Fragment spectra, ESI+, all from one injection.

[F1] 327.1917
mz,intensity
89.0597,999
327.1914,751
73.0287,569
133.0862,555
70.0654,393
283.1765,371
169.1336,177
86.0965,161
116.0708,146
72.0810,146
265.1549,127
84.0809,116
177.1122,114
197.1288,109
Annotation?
Best ion formula, uncertain: C16H27N2O5+. Estimated probability 0.60. Observed at 142 s.
Peak assignments: 327.1914 = C16H27N2O5+ precursor | 265.1549 = C14H21N2O3+ (C2H6O2 lost) | 197.1288 = C10H17N2O2+ | 177.1122 = C8H17O4+ | 169.1336 = C9H17N2O+ | 133.0862 = C6H13O3+ | 116.0708 = C5H10NO2+ | 89.0597 = C4H9O2+ | 86.0965 = C5H12N+ | 84.0809 = C5H10N+ | 73.0287 = C3H5O2+ | 72.0810 = C4H10N+ | 70.0654 = C4H8N+

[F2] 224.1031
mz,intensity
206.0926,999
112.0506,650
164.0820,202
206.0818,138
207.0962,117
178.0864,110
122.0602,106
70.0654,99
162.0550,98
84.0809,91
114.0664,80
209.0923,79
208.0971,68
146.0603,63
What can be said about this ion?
Ion C10H14N3O3+, likely [M+H]+ of C10H13N3O3; structure open. Estimated probability 0.75. Observed at 29 s.
Peak assignments: 206.0926 = C10H12N3O2+ (H2O lost) | 164.0820 = C8H10N3O+ (C2H4O2 lost) | 162.0550 = C9H8NO2+ (CH6N2O lost) | 146.0603 = C9H8NO+ (CH6N2O2 lost) | 122.0602 = C7H8NO+ | 114.0664 = C4H8N3O+ | 112.0506 = C4H6N3O+ | 84.0809 = C5H10N+ | 70.0654 = C4H8N+

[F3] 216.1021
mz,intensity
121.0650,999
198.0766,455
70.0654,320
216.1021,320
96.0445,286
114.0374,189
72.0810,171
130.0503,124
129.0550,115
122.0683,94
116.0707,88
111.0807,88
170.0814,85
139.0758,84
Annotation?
Ion formula C13H14NO2+; adduct and structure open. Estimated probability 0.98. Observed at 49 s.
Peak assignments: 216.1021 = C13H14NO2+ precursor | 139.0758 = C8H11O2+ (C5H3N lost) | 121.0650 = C8H9O+ (C5H5NO lost) | 116.0707 = C5H10NO2+ | 111.0807 = C7H11O+ | 96.0445 = C5H6NO+ | 70.0654 = C4H8N+

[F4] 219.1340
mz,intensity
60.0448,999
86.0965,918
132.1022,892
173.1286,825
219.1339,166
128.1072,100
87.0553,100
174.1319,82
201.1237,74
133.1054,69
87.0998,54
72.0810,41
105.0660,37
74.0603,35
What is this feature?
Neutral formula C9H18N2O4 ([M+H]+); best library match Serylleucine, SMILES NC(CO)C(=O)NC(CC(C)C)C(=O)O. The isomer Ser-Ile (CCC(C)C(NC(=O)C(N)CO)C(=O)O) fits about as well. Observed at 31 s.
Peak assignments: 219.1339 = C9H19N2O4+ precursor | 201.1237 = C9H17N2O3+ (H2O lost) | 173.1286 = C8H17N2O2+ (CH2O2 lost) | 132.1022 = C6H14NO2+ (C3H5NO2 lost) | 128.1072 = C7H14NO+ (C2H5NO3 lost) | 105.0660 = C3H9N2O2+ | 87.0553 = C3H7N2O+ | 86.0965 = C5H12N+ | 74.0603 = C3H8NO+ | 72.0810 = C4H10N+ | 60.0448 = C2H6NO+

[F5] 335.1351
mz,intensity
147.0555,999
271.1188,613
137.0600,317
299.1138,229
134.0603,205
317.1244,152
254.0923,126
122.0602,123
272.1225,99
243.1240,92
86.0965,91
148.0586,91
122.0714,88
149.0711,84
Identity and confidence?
Ion C15H19N4O5+, likely [M+H]+ of C15H18N4O5; structure open. Class: Carboxylic acids and derivatives. Estimated probability 0.72. Observed at 30 s.
Peak assignments: 317.1244 = C15H17N4O4+ (H2O lost) | 299.1138 = C15H15N4O3+ (2 H2O lost) | 271.1188 = C14H15N4O2+ (CH2O2 + H2O lost) | 254.0923 = C14H12N3O2+ (CH7NO3 lost) | 243.1240 = C13H15N4O+ (C2H4O4 lost) | 149.0711 = C8H9N2O+ | 147.0555 = C8H7N2O+ | 137.0600 = C8H9O2+ | 134.0603 = C8H8NO+ | 122.0714 = C6H8N3+ | 122.0602 = C7H8NO+ | 86.0965 = C5H12N+
Chance of each structure for C15H18N4O5 [M+H]+: O=Cc1ccc(CO)n1CCC(=O)NC(Cc1cnc[nH]1)C(=O)O (in silico) 0.12 | Cc1ncc(CC(=O)NC(Cc2cnc[nH]2)C(=O)O)c(CO)c1O (in silico) 0.05 | not listed 0.83

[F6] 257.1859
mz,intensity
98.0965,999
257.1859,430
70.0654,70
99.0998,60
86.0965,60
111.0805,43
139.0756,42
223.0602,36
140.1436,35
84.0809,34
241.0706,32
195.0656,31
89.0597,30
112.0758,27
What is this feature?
Ion C13H25N2O3+, likely [M+H]+ of C13H24N2O3; structure open. Class: Carboxylic acids and derivatives. Estimated probability 0.92. Observed at 120 s.
Peak assignments: 257.1859 = C13H25N2O3+ precursor | 139.0756 = C8H11O2+ | 111.0805 = C7H11O+ | 98.0965 = C6H12N+ | 86.0965 = C5H12N+ | 70.0654 = C4H8N+

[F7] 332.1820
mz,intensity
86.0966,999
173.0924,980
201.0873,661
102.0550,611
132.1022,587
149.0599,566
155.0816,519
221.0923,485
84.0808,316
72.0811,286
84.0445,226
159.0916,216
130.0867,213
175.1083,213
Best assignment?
Ion C14H26N3O6+, likely [M+H]+ of C14H25N3O6; structure open. Estimated probability 0.96. Observed at 71 s.
Peak assignments: 221.0923 = C11H13N2O3+ | 201.0873 = C8H13N2O4+ | 175.1083 = C7H15N2O3+ | 173.0924 = C7H13N2O3+ | 159.0916 = C10H11N2+ | 155.0816 = C7H11N2O2+ | 149.0599 = C9H9O2+ | 132.1022 = C6H14NO2+ | 130.0867 = C6H12NO2+ | 102.0550 = C4H8NO2+ | 86.0966 = C5H12N+ | 84.0808 = C5H10N+ | 84.0445 = C4H6NO+ | 72.0811 = C4H10N+

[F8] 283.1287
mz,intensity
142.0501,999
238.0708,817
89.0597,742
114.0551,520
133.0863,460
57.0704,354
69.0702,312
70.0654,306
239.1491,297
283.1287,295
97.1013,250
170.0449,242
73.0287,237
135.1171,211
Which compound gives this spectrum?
Ion C13H19N2O5+, likely [M+NH4]+ of C13H15NO5; structure open. Class: Carboxylic acids and derivatives. Estimated probability 0.85. Observed at 67 s.
Peak assignments: 283.1287 = C13H19N2O5+ precursor | 238.0708 = C11H12NO5+ (C2H7N lost) | 170.0449 = C7H8NO4+ | 142.0501 = C6H8NO3+ | 135.1171 = C10H15+ | 133.0863 = C6H13O3+ | 114.0551 = C5H8NO2+ | 97.1013 = C7H13+ | 89.0597 = C4H9O2+ | 73.0287 = C3H5O2+ | 70.0654 = C4H8N+ | 69.0702 = C5H9+ | 57.0704 = C4H9+

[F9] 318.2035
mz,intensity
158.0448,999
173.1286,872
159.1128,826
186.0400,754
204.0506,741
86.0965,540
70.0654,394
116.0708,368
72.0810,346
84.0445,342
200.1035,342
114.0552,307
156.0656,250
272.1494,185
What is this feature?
Ion C14H28N3O5+, likely [M+H]+ of C14H27N3O5; structure open. Estimated probability 0.91. Observed at 121 s.
Peak assignments: 272.1494 = C13H22NO5+ (CH6N2 lost) | 200.1035 = C8H14N3O3+ | 173.1286 = C8H17N2O2+ | 159.1128 = C7H15N2O2+ | 158.0448 = C6H8NO4+ | 156.0656 = C7H10NO3+ | 116.0708 = C5H10NO2+ | 114.0552 = C5H8NO2+ | 86.0965 = C5H12N+ | 84.0445 = C4H6NO+ | 72.0810 = C4H10N+ | 70.0654 = C4H8N+

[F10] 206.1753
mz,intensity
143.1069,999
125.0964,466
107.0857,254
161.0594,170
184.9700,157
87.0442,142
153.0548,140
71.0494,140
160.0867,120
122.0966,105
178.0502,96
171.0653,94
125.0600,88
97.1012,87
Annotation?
Ion C10H24NO3+, likely [M+NH4]+ of C10H20O3; structure open. Estimated probability 0.93. Observed at 55 s.
Peak assignments: 143.1069 = C8H15O2+ (C2H9NO lost) | 125.0964 = C8H13O+ (C2H11NO2 lost) | 107.0857 = C8H11+ (C2H13NO3 lost) | 97.1012 = C7H13+ | 87.0442 = C4H7O2+ | 71.0494 = C4H7O+

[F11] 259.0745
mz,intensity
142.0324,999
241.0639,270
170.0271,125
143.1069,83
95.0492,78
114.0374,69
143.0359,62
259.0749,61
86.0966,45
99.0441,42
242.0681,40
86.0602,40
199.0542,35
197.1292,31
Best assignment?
Ion C10H15N2O4S+, likely [M+H]+ of C10H14N2O4S; structure open. Estimated probability 0.81. Observed at 86 s.
Peak assignments: 259.0749 = C10H15N2O4S+ precursor | 241.0639 = C10H13N2O3S+ (H2O lost) | 170.0271 = C7H8NO2S+ (C3H7NO2 lost) | 143.1069 = C8H15O2+ | 142.0324 = C6H8NOS+ | 114.0374 = C5H8NS+ | 99.0441 = C5H7O2+ | 95.0492 = C6H7O+ | 86.0966 = C5H12N+

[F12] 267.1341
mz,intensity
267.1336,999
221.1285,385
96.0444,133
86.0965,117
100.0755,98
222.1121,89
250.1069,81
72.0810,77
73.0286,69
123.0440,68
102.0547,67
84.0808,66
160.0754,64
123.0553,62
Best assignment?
Ion C13H19N2O4+, likely [M+H]+ of C13H18N2O4; structure open. Estimated probability 0.84. Observed at 118 s.
Peak assignments: 267.1336 = C13H19N2O4+ precursor | 250.1069 = C13H16NO4+ (NH3 lost) | 222.1121 = C12H16NO3+ (CH3NO lost) | 221.1285 = C12H17N2O2+ (CH2O2 lost) | 160.0754 = C10H10NO+ | 123.0553 = C6H7N2O+ | 123.0440 = C7H7O2+ | 102.0547 = C4H8NO2+ | 100.0755 = C5H10NO+ | 96.0444 = C5H6NO+ | 86.0965 = C5H12N+ | 84.0808 = C5H10N+ | 73.0286 = C3H5O2+ | 72.0810 = C4H10N+
Chance of each structure for C13H18N2O4 [M+H]+: COc1cc(OC)nc(C2CCCCC2C(=O)O)n1 0.19 | not listed 0.81

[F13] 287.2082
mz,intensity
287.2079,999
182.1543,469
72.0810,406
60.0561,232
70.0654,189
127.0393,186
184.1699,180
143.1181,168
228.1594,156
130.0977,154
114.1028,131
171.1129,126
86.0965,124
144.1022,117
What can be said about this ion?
Best ion formula, uncertain: C13H27N4O3+. Estimated probability 0.65. Observed at 69 s.
Peak assignments: 287.2079 = C13H27N4O3+ precursor | 228.1594 = C12H22NO3+ (CH5N3 lost) | 184.1699 = C11H22NO+ | 182.1543 = C11H20NO+ | 171.1129 = C8H15N2O2+ | 144.1022 = C7H14NO2+ | 143.1181 = C7H15N2O+ | 130.0977 = C5H12N3O+ | 127.0393 = C6H7O3+ | 114.1028 = C5H12N3+ | 86.0965 = C5H12N+ | 72.0810 = C4H10N+ | 70.0654 = C4H8N+

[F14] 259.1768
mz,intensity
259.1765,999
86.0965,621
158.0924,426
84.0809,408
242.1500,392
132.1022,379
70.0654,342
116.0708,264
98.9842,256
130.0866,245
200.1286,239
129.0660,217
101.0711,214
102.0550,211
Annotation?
Ion C11H23N4O3+, likely [M+H]+ of C11H22N4O3; structure open. Class: Carboxylic acids and derivatives. Estimated probability 0.91. Observed at 53 s.
Peak assignments: 259.1765 = C11H23N4O3+ precursor | 242.1500 = C11H20N3O3+ (NH3 lost) | 200.1286 = C10H18NO3+ (CH5N3 lost) | 158.0924 = C6H12N3O2+ | 132.1022 = C6H14NO2+ | 130.0866 = C6H12NO2+ | 129.0660 = C5H9N2O2+ | 116.0708 = C5H10NO2+ | 102.0550 = C4H8NO2+ | 101.0711 = C4H9N2O+ | 86.0965 = C5H12N+ | 84.0809 = C5H10N+ | 70.0654 = C4H8N+

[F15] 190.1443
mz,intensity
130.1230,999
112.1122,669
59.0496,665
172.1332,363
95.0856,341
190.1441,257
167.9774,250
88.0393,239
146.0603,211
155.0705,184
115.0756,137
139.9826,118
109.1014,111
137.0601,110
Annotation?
Ion C9H20NO3+, likely [M+H]+ of C9H19NO3; structure open. Class: Carboxylic acids and derivatives. Estimated probability 0.94. Observed at 117 s.
Peak assignments: 190.1441 = C9H20NO3+ precursor | 172.1332 = C9H18NO2+ (H2O lost) | 130.1230 = C7H16NO+ (C2H4O2 lost) | 115.0756 = C6H11O2+ (C3H9NO lost) | 112.1122 = C7H14N+ (C2H6O3 lost) | 109.1014 = C8H13+ (CH7NO3 lost) | 95.0856 = C7H11+ (C2H9NO3 lost) | 88.0393 = C3H6NO2+ | 59.0496 = C3H7O+
Chance of each structure for C9H19NO3 [M+H]+: CCCCCC(O)C(N)CC(=O)O (in silico) 0.13 | CCCCC(O)CC(N)CC(=O)O (in silico) 0.04 | not listed 0.83

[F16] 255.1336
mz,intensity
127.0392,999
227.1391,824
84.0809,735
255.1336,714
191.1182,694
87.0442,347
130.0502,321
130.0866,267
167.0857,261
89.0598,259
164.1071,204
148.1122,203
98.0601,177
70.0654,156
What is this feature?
Ion formula C12H19N2O4+; adduct and structure open. Class: Carboxylic acids and derivatives. Estimated probability 0.96. Observed at 40 s.
Peak assignments: 255.1336 = C12H19N2O4+ precursor | 227.1391 = C11H19N2O3+ (CO lost) | 191.1182 = C11H15N2O+ (CH2O2 + H2O lost) | 164.1071 = C10H14NO+ (C2H5NO3 lost) | 148.1122 = C10H14N+ | 130.0866 = C6H12NO2+ | 130.0502 = C5H8NO3+ | 127.0392 = C6H7O3+ | 98.0601 = C5H8NO+ | 89.0598 = C4H9O2+ | 87.0442 = C4H7O2+ | 84.0809 = C5H10N+ | 70.0654 = C4H8N+

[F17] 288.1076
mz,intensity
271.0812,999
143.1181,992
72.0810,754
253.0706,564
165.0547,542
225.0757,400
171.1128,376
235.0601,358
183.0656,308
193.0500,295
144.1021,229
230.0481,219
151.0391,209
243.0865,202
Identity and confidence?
Ion formula C12H18NO7+; adduct and structure open. Estimated probability 0.99. Observed at 56 s.
Peak assignments: 271.0812 = C12H15O7+ (NH3 lost) | 253.0706 = C12H13O6+ (H2O + NH3 lost) | 243.0865 = C11H15O6+ (CH3NO lost) | 235.0601 = C12H11O5+ (2 H2O + NH3 lost) | 225.0757 = C11H13O5+ (CH5NO2 lost) | 193.0500 = C10H9O4+ (C2H9NO3 lost) | 183.0656 = C9H11O4+ | 165.0547 = C9H9O3+ | 151.0391 = C8H7O3+

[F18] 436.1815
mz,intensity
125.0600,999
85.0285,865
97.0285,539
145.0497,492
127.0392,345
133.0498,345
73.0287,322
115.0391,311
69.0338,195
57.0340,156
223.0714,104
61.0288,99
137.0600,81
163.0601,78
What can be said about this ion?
Ion formula C18H30NO11+; adduct and structure open. Estimated probability 1.00. Observed at 130 s.
Peak assignments: 163.0601 = C6H11O5+ | 145.0497 = C6H9O4+ | 137.0600 = C8H9O2+ | 133.0498 = C5H9O4+ | 127.0392 = C6H7O3+ | 125.0600 = C7H9O2+ | 115.0391 = C5H7O3+ | 97.0285 = C5H5O2+ | 85.0285 = C4H5O2+ | 73.0287 = C3H5O2+ | 69.0338 = C4H5O+ | 61.0288 = C2H5O2+ | 57.0340 = C3H5O+

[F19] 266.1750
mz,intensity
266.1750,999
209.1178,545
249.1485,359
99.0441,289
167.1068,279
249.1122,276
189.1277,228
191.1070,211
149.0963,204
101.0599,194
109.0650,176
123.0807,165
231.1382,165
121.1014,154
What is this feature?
Ion formula C15H24NO3+; adduct and structure open. Estimated probability 0.99. Observed at 140 s.
Peak assignments: 266.1750 = C15H24NO3+ precursor | 249.1485 = C15H21O3+ (NH3 lost) | 231.1382 = C15H19O2+ (H2O + NH3 lost) | 209.1178 = C12H17O3+ (C3H7N lost) | 191.1070 = C12H15O2+ (C3H9NO lost) | 189.1277 = C13H17O+ (C2H7NO2 lost) | 167.1068 = C10H15O2+ (C5H9NO lost) | 149.0963 = C10H13O+ | 123.0807 = C8H11O+ | 121.1014 = C9H13+ | 109.0650 = C7H9O+ | 101.0599 = C5H9O2+ | 99.0441 = C5H7O2+

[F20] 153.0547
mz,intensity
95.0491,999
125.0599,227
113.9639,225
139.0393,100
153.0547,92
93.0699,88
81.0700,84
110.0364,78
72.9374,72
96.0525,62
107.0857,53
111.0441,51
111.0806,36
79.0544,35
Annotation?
Ion formula C8H9O3+; adduct and structure open. Estimated probability 1.00. Observed at 127 s.
Peak assignments: 153.0547 = C8H9O3+ precursor | 139.0393 = C7H7O3+ (CH2 lost) | 125.0599 = C7H9O2+ (CO lost) | 111.0441 = C6H7O2+ (C2H2O lost) | 95.0491 = C6H7O+ (C2H2O2 lost) | 81.0700 = C6H9+ (C2O3 lost)

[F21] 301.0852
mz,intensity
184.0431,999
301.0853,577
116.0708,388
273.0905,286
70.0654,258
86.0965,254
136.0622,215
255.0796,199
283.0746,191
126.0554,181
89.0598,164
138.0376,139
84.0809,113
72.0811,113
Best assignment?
Ion C12H17N2O5S+, likely [M+H]+ of C12H16N2O5S; structure open. Estimated probability 0.78. Observed at 66 s.
Peak assignments: 301.0853 = C12H17N2O5S+ precursor | 283.0746 = C12H15N2O4S+ (H2O lost) | 273.0905 = C11H17N2O4S+ (CO lost) | 255.0796 = C11H15N2O3S+ (CH2O2 lost) | 184.0431 = C8H10NO2S+ | 138.0376 = C7H8NS+ | 126.0554 = C6H8NO2+ | 116.0708 = C5H10NO2+ | 89.0598 = C4H9O2+ | 86.0965 = C5H12N+ | 84.0809 = C5H10N+ | 72.0811 = C4H10N+ | 70.0654 = C4H8N+

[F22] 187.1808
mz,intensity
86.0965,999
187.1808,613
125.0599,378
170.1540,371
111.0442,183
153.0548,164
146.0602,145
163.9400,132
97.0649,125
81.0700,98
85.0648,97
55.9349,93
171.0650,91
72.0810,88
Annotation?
Ion C10H23N2O+, likely [M+H]+ of C10H22N2O; structure open. Class: Carboximidic acids and derivatives. Estimated probability 0.93. Observed at 61 s.
Peak assignments: 187.1808 = C10H23N2O+ precursor | 170.1540 = C10H20NO+ (NH3 lost) | 97.0649 = C6H9O+ (C4H14N2 lost) | 86.0965 = C5H12N+ | 85.0648 = C5H9O+ | 81.0700 = C6H9+ | 72.0810 = C4H10N+

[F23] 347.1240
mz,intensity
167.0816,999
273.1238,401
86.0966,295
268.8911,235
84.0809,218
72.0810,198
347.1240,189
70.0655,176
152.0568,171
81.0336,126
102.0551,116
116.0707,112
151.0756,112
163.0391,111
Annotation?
Ion C17H19N2O6+, likely [M+H]+ of C17H18N2O6; structure open. Estimated probability 0.82. Observed at 74 s.
Peak assignments: 347.1240 = C17H19N2O6+ precursor | 273.1238 = C15H17N2O3+ (C2H2O3 lost) | 167.0816 = C8H11N2O2+ | 163.0391 = C9H7O3+ | 151.0756 = C9H11O2+ | 116.0707 = C5H10NO2+ | 102.0551 = C4H8NO2+ | 86.0966 = C5H12N+ | 84.0809 = C5H10N+ | 81.0336 = C5H5O+ | 72.0810 = C4H10N+ | 70.0655 = C4H8N+

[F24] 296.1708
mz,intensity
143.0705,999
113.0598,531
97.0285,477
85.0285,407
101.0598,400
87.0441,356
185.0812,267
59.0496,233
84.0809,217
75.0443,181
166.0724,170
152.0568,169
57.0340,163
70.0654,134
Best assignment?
Ion formula C12H26NO7+; adduct and structure open. Estimated probability 0.93. Observed at 29 s.
Peak assignments: 185.0812 = C9H13O4+ | 143.0705 = C7H11O3+ | 113.0598 = C6H9O2+ | 101.0598 = C5H9O2+ | 97.0285 = C5H5O2+ | 87.0441 = C4H7O2+ | 85.0285 = C4H5O2+ | 75.0443 = C3H7O2+ | 59.0496 = C3H7O+ | 57.0340 = C3H5O+

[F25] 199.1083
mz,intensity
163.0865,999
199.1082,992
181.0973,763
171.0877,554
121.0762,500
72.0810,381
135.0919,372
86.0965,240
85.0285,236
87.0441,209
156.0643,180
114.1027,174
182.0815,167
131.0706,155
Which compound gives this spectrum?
Ion C9H15N2O3+, likely [M+H]+ of C9H14N2O3; structure open. Estimated probability 0.93. Observed at 29 s.
Peak assignments: 199.1082 = C9H15N2O3+ precursor | 182.0815 = C9H12NO3+ (NH3 lost) | 181.0973 = C9H13N2O2+ (H2O lost) | 163.0865 = C9H11N2O+ (2 H2O lost) | 135.0919 = C8H11N2+ (CH2O2 + H2O lost) | 131.0706 = C6H11O3+ (C3H4N2 lost) | 121.0762 = C7H9N2+ (C2H6O3 lost) | 87.0441 = C4H7O2+ | 86.0965 = C5H12N+ | 85.0285 = C4H5O2+ | 72.0810 = C4H10N+
Chance of each structure for C9H14N2O3 [M+H]+: 2-Methyl-3-(2',3',4'-trihydroxybutyl)pyrazine, Cc1nccnc1CC(O)C(O)CO 0.36 | 4-(6-methylpyrazin-2-yl)butane-1,2,3-triol, Cc1cncc(CC(O)C(O)CO)n1 0.13 | not listed 0.51

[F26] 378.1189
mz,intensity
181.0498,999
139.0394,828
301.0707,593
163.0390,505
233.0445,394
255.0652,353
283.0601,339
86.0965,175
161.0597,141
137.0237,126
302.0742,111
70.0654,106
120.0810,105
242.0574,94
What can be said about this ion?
Ion formula C18H20NO8+; adduct and structure open. Estimated probability 0.98. Observed at 140 s.
Peak assignments: 301.0707 = C16H13O6+ (C2H7NO2 lost) | 283.0601 = C16H11O5+ (C2H9NO3 lost) | 255.0652 = C15H11O4+ | 233.0445 = C12H9O5+ | 181.0498 = C9H9O4+ | 163.0390 = C9H7O3+ | 161.0597 = C10H9O2+ | 139.0394 = C7H7O3+ | 137.0237 = C7H5O3+

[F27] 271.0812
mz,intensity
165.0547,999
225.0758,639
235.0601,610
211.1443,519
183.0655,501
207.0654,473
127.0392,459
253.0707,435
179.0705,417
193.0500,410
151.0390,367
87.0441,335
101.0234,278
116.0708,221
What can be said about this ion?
The ion is best explained as C12H15O7+. Observed at 54 s.
Peak assignments: 253.0707 = C12H13O6+ (H2O lost) | 235.0601 = C12H11O5+ (2 H2O lost) | 225.0758 = C11H13O5+ (CH2O2 lost) | 207.0654 = C11H11O4+ (CH2O2 + H2O lost) | 193.0500 = C10H9O4+ (C2H6O3 lost) | 183.0655 = C9H11O4+ (C3H4O3 lost) | 179.0705 = C10H11O3+ (C2H4O4 lost) | 165.0547 = C9H9O3+ | 151.0390 = C8H7O3+ | 127.0392 = C6H7O3+ | 101.0234 = C4H5O3+ | 87.0441 = C4H7O2+

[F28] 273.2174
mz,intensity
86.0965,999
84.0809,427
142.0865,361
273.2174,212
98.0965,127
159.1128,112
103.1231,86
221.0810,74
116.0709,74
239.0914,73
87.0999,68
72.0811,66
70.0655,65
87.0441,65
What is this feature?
Ion C14H29N2O3+, likely [M+H]+ of C14H28N2O3; structure open. Estimated probability 0.86. Observed at 74 s.
Peak assignments: 273.2174 = C14H29N2O3+ precursor | 159.1128 = C7H15N2O2+ | 142.0865 = C7H12NO2+ | 116.0709 = C5H10NO2+ | 103.1231 = C5H15N2+ | 98.0965 = C6H12N+ | 87.0441 = C4H7O2+ | 86.0965 = C5H12N+ | 84.0809 = C5H10N+ | 72.0811 = C4H10N+ | 70.0655 = C4H8N+

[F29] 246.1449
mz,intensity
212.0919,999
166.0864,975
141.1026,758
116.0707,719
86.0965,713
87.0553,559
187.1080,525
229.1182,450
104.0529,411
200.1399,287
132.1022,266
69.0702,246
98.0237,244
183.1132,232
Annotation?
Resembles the [M+H]+ spectrum of aspartylleucine (CC(C)CC(NC(=O)C(N)CC(=O)O)C(=O)O, m/z 247.1288); the precursor differs by +HN -O. (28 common, 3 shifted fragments) So [M+H]+ of C10H19N3O4. The formula is firmer than the structure. Observed at 32 s.
Peak assignments: 229.1182 = C10H17N2O4+ (NH3 lost) | 200.1399 = C9H18N3O2+ (CH2O2 lost) | 187.1080 = C8H15N2O3+ (C2H5NO lost) | 183.1132 = C9H15N2O2+ (CH5NO2 lost) | 166.0864 = C9H12NO2+ (CH8N2O2 lost) | 141.1026 = C7H13N2O+ | 132.1022 = C6H14NO2+ | 116.0707 = C5H10NO2+ | 98.0237 = C4H4NO2+ | 87.0553 = C3H7N2O+ | 86.0965 = C5H12N+ | 69.0702 = C5H9+

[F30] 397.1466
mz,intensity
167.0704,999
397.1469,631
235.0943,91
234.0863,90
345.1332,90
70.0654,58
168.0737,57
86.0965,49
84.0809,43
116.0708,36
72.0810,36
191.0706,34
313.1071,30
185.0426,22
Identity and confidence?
Ion C17H26NaO9+, likely [M+Na]+ of C17H26O9; structure open. Estimated probability 0.96. Observed at 131 s.
Peak assignments: 397.1469 = C17H26NaO9+ precursor | 235.0943 = C11H16NaO4+ | 167.0704 = C9H11O3+
Chance of each structure for C17H26O9 [M+Na]+: Dihydrosyringin, COc1cc(CCCO)cc(OC)c1OC1OC(CO)C(O)C(O)C1O 0.43 | not listed 0.57

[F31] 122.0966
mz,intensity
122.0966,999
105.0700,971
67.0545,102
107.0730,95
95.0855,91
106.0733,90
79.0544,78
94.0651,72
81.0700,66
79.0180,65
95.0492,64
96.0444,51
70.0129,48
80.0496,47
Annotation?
Ion formula C8H12N+; adduct and structure open. Estimated probability 1.00. Observed at 45 s.
Peak assignments: 122.0966 = C8H12N+ precursor | 105.0700 = C8H9+ (NH3 lost) | 95.0855 = C7H11+ (HCN lost) | 94.0651 = C6H8N+ (C2H4 lost) | 81.0700 = C6H9+ (C2H3N lost) | 80.0496 = C5H6N+ (C3H6 lost) | 79.0544 = C6H7+ (C2H5N lost) | 67.0545 = C5H7+ (C3H5N lost)

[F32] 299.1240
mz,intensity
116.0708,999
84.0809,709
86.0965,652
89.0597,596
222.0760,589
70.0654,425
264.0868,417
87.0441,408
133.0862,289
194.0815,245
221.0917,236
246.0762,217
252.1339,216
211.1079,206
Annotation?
Ion C13H19N2O6+, likely [M+NH4]+ of C13H15NO6; structure open. Estimated probability 0.84. Observed at 56 s.
Peak assignments: 264.0868 = C13H14NO5+ (H2O + NH3 lost) | 246.0762 = C13H12NO4+ (2 H2O + NH3 lost) | 222.0760 = C11H12NO4+ (C2H7NO2 lost) | 221.0917 = C11H13N2O3+ (C2H6O3 lost) | 211.1079 = C10H15N2O3+ (C3H4O3 lost) | 194.0815 = C10H12NO3+ | 133.0862 = C6H13O3+ | 116.0708 = C5H10NO2+ | 89.0597 = C4H9O2+ | 87.0441 = C4H7O2+ | 86.0965 = C5H12N+ | 84.0809 = C5H10N+ | 70.0654 = C4H8N+

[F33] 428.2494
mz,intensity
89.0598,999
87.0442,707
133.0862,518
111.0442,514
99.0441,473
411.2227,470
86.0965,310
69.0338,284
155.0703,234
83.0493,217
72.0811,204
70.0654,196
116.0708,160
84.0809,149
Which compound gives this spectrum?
Ion formula C18H38NO10+; adduct and structure open. Estimated probability 0.94. Observed at 141 s.
Peak assignments: 411.2227 = C18H35O10+ (NH3 lost) | 155.0703 = C8H11O3+ | 133.0862 = C6H13O3+ | 111.0442 = C6H7O2+ | 99.0441 = C5H7O2+ | 89.0598 = C4H9O2+ | 87.0442 = C4H7O2+ | 83.0493 = C5H7O+ | 69.0338 = C4H5O+

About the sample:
Organism or sample type: Homo sapiens
Instrument: Q Exactive
Study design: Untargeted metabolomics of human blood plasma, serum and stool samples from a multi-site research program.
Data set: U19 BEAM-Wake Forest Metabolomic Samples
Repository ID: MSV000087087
